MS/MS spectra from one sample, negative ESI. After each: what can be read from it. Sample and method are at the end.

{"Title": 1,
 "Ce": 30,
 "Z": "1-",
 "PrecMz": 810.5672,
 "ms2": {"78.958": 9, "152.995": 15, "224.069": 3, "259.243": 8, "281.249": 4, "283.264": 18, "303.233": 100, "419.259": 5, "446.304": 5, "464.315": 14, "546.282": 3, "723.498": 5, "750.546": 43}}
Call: Likely formula C44H80NO7P ([M+HCOO]-, ion C45H81NO9P-). Class: Glycerophospholipids. RT 5.1 min.
Fragment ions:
152.995 C3H6O5P-
259.243 C19H31-
283.264 C18H35O2-
303.233 C20H31O2-
419.259 C28H35O3-
446.304 C23H45NO5P-
464.315 C23H47NO6P-
723.498 C41H72O8P-
750.546 C43H77NO7P-

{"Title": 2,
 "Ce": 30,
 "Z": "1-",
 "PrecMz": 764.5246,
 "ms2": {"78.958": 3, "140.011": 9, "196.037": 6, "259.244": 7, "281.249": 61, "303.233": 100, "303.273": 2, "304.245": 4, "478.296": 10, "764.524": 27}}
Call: Lipid: PE 18:1_20:4 (C43H76NO8P, [M-H]-). RT 5.1 min.
Fragment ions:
281.249 C18H33O2-
303.233 C20H31O2-
764.524 C43H75NO8P- precursor

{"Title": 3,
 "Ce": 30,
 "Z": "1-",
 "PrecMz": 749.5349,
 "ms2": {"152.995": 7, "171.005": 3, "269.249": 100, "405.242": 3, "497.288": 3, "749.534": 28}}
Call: Lipid: PG 17:0_17:0 (C40H79O10P, [M-H]-). RT 5.1 min.
Fragment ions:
152.995 C3H6O5P-
269.249 C17H33O2-
749.534 C40H78O10P- precursor

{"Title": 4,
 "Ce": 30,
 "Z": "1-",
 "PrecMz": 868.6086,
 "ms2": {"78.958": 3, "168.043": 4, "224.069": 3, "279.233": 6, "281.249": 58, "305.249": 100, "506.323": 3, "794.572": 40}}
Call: Level 3: PC 18:1_20:3 | C46H84NO8P | [M+CH3COO]-. RT 5.1 min.
Fragment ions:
279.233 C18H31O2-
281.249 C18H33O2-
305.249 C20H33O2-
794.572 C45H81NO8P-

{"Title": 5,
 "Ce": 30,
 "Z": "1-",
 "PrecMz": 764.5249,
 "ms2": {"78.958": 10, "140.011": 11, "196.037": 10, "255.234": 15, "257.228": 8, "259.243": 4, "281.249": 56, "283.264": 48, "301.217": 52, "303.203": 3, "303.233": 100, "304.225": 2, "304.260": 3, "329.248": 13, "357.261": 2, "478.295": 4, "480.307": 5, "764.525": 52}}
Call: PE 38:5, C43H76NO8P, [M-H]-; phosphatidylethanolamine by its class-specific fragments. RT 5.2 min.
Fragment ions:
140.011 C6H4O4-•
196.037 C5H11NO5P-
257.228 C19H29-
259.243 C19H31-
281.249 C18H33O2-
283.264 C18H35O2-
301.217 C20H29O2-
303.233 C20H31O2-
329.248 C22H33O2-
764.525 C43H75NO8P- precursor

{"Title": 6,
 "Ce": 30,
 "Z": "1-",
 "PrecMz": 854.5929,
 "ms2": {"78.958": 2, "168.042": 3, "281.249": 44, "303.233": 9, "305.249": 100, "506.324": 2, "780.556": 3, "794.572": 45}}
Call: Fragments are those of a phosphatidylcholine. Mass fits PC 18:1_20:3, C46H84NO8P, as [M+HCOO]-. RT 5.2 min.
Fragment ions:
281.249 C18H33O2-
303.233 C20H31O2-
305.249 C20H33O2-
794.572 C45H81NO8P-

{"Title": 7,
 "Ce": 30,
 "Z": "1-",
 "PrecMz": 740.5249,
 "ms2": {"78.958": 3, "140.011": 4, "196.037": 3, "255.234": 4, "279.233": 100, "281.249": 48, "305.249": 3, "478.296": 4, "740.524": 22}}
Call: Head-group and chain ions give phosphatidylethanolamine: PE 18:1_18:2, C41H76NO8P, [M-H]-. RT 5.2 min.
Fragment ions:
279.233 C18H31O2-
281.249 C18H33O2-
740.524 C41H75NO8P- precursor

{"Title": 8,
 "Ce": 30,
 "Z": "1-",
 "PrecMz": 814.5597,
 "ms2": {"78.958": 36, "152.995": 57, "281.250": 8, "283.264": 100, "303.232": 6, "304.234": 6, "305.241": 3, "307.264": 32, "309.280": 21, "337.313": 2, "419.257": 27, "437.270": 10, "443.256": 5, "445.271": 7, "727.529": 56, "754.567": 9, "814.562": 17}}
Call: Level 3: PS 18:0_20:2 | C44H82NO10P | [M-H]-. RT 5.2 min.
Fragment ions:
152.995 C3H6O5P-
283.264 C18H35O2-
303.232 C20H31O2-
307.264 C20H35O2-
309.280 C20H37O2-
419.257 C21H40O6P-
437.270 C28H37O4-
443.256 C23H40O6P-
445.271 C23H42O6P-
727.529 C41H76O8P-
814.562 C44H81NO10P- precursor

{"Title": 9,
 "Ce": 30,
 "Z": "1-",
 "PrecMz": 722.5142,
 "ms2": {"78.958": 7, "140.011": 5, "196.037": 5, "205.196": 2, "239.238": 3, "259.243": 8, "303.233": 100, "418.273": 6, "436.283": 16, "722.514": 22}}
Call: Composition C41H73NO7P-; not identified further. RT 5.2 min.
Fragment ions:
196.037 C5H11NO5P-
259.243 C19H31-
303.233 C20H31O2-
418.273 C21H41NO5P-
436.283 C21H43NO6P-
722.514 C41H73NO7P- precursor

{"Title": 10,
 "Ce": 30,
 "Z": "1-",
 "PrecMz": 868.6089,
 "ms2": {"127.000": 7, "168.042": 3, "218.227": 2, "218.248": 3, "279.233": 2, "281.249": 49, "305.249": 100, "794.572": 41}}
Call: Head-group and chain ions give phosphatidylcholine: PC 18:1_20:3, C46H84NO8P, [M+CH3COO]-. RT 5.2 min.
Fragment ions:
281.249 C18H33O2-
305.249 C20H33O2-
794.572 C45H81NO8P-

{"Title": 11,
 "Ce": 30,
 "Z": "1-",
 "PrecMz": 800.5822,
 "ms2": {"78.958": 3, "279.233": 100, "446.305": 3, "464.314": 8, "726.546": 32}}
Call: Likely formula C42H80NO7P ([M+CH3COO]-, ion C44H83NO9P-). RT 5.2 min.
Fragment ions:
279.233 C18H31O2-
464.314 C23H47NO6P-
726.546 C41H77NO7P-

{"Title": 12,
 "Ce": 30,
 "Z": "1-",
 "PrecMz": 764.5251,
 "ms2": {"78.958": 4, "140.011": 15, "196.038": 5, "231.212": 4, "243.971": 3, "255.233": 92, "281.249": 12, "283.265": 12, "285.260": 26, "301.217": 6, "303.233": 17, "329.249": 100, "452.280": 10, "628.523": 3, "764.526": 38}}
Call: Head-group and chain ions give phosphatidylethanolamine: PE 16:0_22:5, C43H76NO8P, [M-H]-. RT 5.2 min.
Fragment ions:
140.011 C6H4O4-•
196.038 C5H11NO5P-
231.212 C17H27-
255.233 C16H31O2-
281.249 C18H33O2-
301.217 C20H29O2-
303.233 C20H31O2-
329.249 C22H33O2-
764.526 C43H75NO8P- precursor

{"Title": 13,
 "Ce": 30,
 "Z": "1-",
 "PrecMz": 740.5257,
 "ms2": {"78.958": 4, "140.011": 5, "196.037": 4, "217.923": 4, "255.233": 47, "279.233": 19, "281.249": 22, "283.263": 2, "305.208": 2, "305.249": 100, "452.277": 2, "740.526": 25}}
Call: Lipid: PE 36:3 (C41H76NO8P, [M-H]-). Only the total of carbons and double bonds is known. RT 5.2 min.
Fragment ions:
196.037 C5H11NO5P-
255.233 C16H31O2-
279.233 C18H31O2-
281.249 C18H33O2-
305.249 C20H33O2-
740.526 C41H75NO8P- precursor

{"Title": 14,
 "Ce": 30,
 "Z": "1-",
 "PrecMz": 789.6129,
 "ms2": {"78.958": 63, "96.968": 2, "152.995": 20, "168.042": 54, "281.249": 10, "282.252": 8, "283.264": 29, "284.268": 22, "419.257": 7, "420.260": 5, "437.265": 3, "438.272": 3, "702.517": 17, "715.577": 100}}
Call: Likely formula C41H83N2O6P ([M+CH3COO]-, ion C43H86N2O8P-). Class: Sphingolipids. RT 5.2 min.
Fragment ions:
168.042 C4H11NO4P-
281.249 C18H33O2-
283.264 C18H35O2-
419.257 C21H40O6P-
715.577 C40H80N2O6P-

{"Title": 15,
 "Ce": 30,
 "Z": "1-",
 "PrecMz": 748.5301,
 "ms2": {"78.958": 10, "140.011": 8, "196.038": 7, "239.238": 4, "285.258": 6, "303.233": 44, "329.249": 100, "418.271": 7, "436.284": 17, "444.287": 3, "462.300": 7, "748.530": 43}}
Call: Likely formula C43H76NO7P ([M-H]-, ion C43H75NO7P-). RT 5.2 min.
Fragment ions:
140.011 C2H7NO4P-
196.038 C5H11NO5P-
285.258 C21H33-
303.233 C20H31O2-
329.249 C22H33O2-
436.284 C21H43NO6P-
462.300 C23H45NO6P-
748.530 C43H75NO7P- precursor

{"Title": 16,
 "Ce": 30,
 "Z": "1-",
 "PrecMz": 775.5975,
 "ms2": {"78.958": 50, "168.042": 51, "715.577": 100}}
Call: SM 36:1;O2, C41H83N2O6P, [M+HCOO]-; sphingomyelin by its class-specific fragments. Only the total of carbons and double bonds is known. RT 5.2 min.
Fragment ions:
168.042 C4H11NO4P-
715.577 C40H80N2O6P-

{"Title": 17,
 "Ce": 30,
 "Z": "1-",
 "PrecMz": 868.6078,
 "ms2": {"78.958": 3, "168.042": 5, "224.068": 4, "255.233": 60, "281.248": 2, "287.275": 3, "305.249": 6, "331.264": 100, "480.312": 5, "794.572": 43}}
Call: PC 16:0_22:4, C46H84NO8P, [M+CH3COO]-; phosphatidylcholine by its class-specific fragments. RT 5.2 min.
Fragment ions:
168.042 C4H11NO4P-
255.233 C16H31O2-
305.249 C20H33O2-
331.264 C22H35O2-
794.572 C45H81NO8P-

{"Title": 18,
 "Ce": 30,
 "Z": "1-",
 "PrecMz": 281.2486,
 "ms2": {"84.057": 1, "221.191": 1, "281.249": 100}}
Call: Composition C18H33O2-; not identified further. Possibly formed in the source. RT 5.2 min.
Fragment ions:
221.191 C15H25O-
281.249 C18H33O2- precursor

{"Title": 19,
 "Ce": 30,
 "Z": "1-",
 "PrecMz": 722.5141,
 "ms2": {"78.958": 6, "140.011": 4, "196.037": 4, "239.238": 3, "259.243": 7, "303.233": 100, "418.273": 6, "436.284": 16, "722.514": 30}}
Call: Composition C41H73NO7P-; not identified further. RT 5.3 min.
Fragment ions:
196.037 C5H11NO5P-
259.243 C19H31-
303.233 C20H31O2-
418.273 C21H41NO5P-
436.284 C21H43NO6P-
722.514 C41H73NO7P- precursor

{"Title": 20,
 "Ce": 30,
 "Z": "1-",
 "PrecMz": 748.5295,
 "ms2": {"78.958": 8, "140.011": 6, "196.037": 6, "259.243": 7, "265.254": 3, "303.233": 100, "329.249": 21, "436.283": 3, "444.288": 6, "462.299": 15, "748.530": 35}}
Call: Likely formula C43H76NO7P ([M-H]-, ion C43H75NO7P-). Class: Glycerophospholipids. RT 5.3 min.
Fragment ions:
140.011 C2H7NO4P-
196.037 C5H11NO5P-
259.243 C19H31-
303.233 C20H31O2-
329.249 C22H33O2-
444.288 C23H43NO5P-
462.299 C23H45NO6P-
748.530 C43H75NO7P- precursor

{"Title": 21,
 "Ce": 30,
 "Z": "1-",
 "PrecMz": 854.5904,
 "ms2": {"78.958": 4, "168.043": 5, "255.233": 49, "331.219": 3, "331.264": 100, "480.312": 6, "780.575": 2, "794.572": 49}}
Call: PC 16:0_22:4, C46H84NO8P, [M+HCOO]-; phosphatidylcholine by its class-specific fragments. RT 5.3 min.
Fragment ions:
168.043 C4H11NO4P-
255.233 C16H31O2-
331.264 C22H35O2-
794.572 C45H81NO8P-

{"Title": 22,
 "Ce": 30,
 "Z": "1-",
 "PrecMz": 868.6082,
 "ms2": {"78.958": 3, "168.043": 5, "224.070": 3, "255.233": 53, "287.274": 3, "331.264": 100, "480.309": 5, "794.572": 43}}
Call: Lipid: PC 16:0_22:4 (C46H84NO8P, [M+CH3COO]-). Chain lengths come from the fragments; sn-positions and double-bond positions are open. RT 5.3 min.
Fragment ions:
168.043 C4H11NO4P-
255.233 C16H31O2-
331.264 C22H35O2-
480.309 C23H47NO7P-
794.572 C45H81NO8P-

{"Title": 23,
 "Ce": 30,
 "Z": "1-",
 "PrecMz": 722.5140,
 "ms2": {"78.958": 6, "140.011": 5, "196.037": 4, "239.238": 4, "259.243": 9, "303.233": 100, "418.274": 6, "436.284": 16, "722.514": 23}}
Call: Composition C41H73NO7P-; not identified further. Class: Glycerophospholipids. RT 5.3 min.
Fragment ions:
196.037 C5H11NO5P-
259.243 C19H31-
303.233 C20H31O2-
418.274 C21H41NO5P-
436.284 C21H43NO6P-
722.514 C41H73NO7P- precursor

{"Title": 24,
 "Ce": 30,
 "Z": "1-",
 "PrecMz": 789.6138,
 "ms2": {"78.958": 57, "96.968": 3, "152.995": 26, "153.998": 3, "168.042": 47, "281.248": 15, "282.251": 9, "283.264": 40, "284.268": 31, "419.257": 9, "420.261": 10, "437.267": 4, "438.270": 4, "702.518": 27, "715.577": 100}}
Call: Likely formula C41H83N2O6P ([M+CH3COO]-, ion C43H86N2O8P-). RT 5.3 min.
Fragment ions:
168.042 C4H11NO4P-
281.248 C18H33O2-
283.264 C18H35O2-
419.257 C21H40O6P-
437.267 C21H42O7P-
715.577 C40H80N2O6P-

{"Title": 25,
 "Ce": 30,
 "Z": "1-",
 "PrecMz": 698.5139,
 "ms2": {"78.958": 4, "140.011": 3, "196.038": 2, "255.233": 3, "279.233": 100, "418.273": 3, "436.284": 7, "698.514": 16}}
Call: Likely formula C39H74NO7P ([M-H]-, ion C39H73NO7P-). RT 5.3 min.
Fragment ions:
279.233 C18H31O2-
436.284 C21H43NO6P-
698.514 C39H73NO7P- precursor

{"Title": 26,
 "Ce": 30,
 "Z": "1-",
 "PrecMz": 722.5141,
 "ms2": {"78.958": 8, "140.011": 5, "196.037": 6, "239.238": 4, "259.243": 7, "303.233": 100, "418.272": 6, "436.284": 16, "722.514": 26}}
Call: Likely formula C41H74NO7P ([M-H]-, ion C41H73NO7P-). RT 5.3 min.
Fragment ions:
196.037 C5H11NO5P-
239.238 C16H31O-
259.243 C19H31-
303.233 C20H31O2-
418.272 C21H41NO5P-
436.284 C21H43NO6P-
722.514 C41H73NO7P- precursor

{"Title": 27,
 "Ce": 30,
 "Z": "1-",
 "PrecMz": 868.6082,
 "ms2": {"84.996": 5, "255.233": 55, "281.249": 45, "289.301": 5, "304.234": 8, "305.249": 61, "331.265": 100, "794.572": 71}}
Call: phosphatidylcholine; PC 38:4; C46H84NO8P; [M+CH3COO]-. RT 5.3 min.
Fragment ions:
255.233 C16H31O2-
281.249 C18H33O2-
305.249 C20H33O2-
331.265 C22H35O2-
794.572 C45H81NO8P-

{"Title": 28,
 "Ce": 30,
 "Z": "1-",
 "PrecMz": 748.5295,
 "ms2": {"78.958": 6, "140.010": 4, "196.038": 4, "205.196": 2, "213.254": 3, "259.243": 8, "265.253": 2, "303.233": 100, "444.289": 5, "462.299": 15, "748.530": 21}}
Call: Likely formula C43H76NO7P ([M-H]-, ion C43H75NO7P-). RT 5.3 min.
Fragment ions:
196.038 C5H11NO5P-
259.243 C19H31-
303.233 C20H31O2-
444.289 C23H43NO5P-
462.299 C23H45NO6P-
748.530 C43H75NO7P- precursor

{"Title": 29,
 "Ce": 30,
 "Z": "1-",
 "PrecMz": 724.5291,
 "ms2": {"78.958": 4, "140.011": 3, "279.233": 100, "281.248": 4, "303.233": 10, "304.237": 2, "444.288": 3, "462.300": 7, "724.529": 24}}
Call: Likely formula C41H76NO7P ([M-H]-, ion C41H75NO7P-). Class: Glycerophospholipids. RT 5.4 min.
Fragment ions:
279.233 C18H31O2-
281.248 C18H33O2-
303.233 C20H31O2-
462.300 C23H45NO6P-
724.529 C41H75NO7P- precursor

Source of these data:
Sample origin: Homo sapiens
MS platform: Thermo Q Exactive HF hybrid Orbitrap
Material: iPSC-derived cardiomyocytes
Method: reversed phase C18, negative mode
Time: 12 days
Mass range: lowmz
Treatment: fatty acid supplementation
Genotype: wild type
Title: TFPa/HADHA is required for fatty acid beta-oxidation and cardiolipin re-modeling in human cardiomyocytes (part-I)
